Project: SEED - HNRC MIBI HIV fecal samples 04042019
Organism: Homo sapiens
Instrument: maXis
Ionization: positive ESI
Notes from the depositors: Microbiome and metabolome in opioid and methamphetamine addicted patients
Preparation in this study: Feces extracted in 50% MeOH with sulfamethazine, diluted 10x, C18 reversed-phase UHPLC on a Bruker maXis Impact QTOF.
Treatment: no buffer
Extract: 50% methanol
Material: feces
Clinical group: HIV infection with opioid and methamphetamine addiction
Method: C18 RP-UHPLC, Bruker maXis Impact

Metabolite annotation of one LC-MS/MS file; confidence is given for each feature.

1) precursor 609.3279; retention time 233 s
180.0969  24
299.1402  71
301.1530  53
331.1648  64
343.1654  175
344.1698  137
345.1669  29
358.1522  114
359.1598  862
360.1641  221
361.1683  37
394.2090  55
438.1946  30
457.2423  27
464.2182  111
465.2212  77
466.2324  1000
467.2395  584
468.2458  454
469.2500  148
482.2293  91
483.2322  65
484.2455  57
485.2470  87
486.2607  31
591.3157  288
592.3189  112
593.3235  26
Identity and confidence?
Likely formula C33H44N4O7 ([M+H]+, ion C33H45N4O7+).
Fragment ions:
  591.3157 = C33H43N4O6+
  485.2470 = C28H37O7+
  484.2455 = C31H34NO4+
  483.2322 = C28H35O7+
  482.2293 = C31H32NO4+
  468.2458 = C26H34N3O5+
  467.2395 = C28H35O6+
  465.2212 = C28H33O6+
  394.2090 = C23H28N3O3+
  358.1522 = C22H20N3O2+
  344.1698 = C16H26NO7+
  301.1530 = C17H21N2O3+
  299.1402 = C22H19O+

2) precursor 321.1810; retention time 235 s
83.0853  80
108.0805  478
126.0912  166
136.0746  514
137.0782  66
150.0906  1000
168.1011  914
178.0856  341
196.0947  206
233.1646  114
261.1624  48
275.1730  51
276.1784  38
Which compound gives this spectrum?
Likely formula C17H24N2O4 ([M+H]+, ion C17H25N2O4+).
Fragment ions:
  275.1730 = C16H23N2O2+
  233.1646 = C14H21N2O+
  196.0947 = C10H14NO3+
  178.0856 = C10H12NO2+
  168.1011 = C9H14NO2+
  150.0906 = C9H12NO+
  136.0746 = C8H10NO+
  126.0912 = C7H12NO+
  108.0805 = C7H10N+
  83.0853 = C6H11+

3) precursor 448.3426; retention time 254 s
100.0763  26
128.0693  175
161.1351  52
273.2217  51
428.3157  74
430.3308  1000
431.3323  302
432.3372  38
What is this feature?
The ion is C27H46NO4+.
Fragment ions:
  430.3308 = C27H44NO3+
  128.0693 = C6H10NO2+

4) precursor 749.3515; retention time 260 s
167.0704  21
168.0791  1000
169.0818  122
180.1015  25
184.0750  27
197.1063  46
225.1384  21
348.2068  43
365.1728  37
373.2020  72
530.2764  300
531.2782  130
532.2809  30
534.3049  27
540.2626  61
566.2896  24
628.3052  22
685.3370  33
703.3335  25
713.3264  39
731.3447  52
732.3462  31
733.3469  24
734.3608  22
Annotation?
Not annotated.

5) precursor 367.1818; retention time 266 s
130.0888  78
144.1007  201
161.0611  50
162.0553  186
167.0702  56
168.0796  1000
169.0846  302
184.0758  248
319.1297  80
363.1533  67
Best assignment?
No confident match or formula.

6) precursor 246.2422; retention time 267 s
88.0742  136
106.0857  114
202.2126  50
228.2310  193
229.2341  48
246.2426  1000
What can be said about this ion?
The ion is C14H32NO2+.
Fragment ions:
  246.2426 = C14H32NO2+ (precursor)
  228.2310 = C14H30NO+

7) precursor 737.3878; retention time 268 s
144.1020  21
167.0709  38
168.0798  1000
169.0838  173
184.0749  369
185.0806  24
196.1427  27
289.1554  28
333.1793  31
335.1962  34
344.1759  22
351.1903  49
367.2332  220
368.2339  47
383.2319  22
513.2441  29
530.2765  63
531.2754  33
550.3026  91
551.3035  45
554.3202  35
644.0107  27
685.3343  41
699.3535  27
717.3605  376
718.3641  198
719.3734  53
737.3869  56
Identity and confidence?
No annotation.

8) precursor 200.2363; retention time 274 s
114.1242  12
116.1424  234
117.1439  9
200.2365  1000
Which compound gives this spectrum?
The ion is C13H30N+.
Fragment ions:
  200.2365 = C13H30N+ (precursor)
  116.1424 = C7H18N+
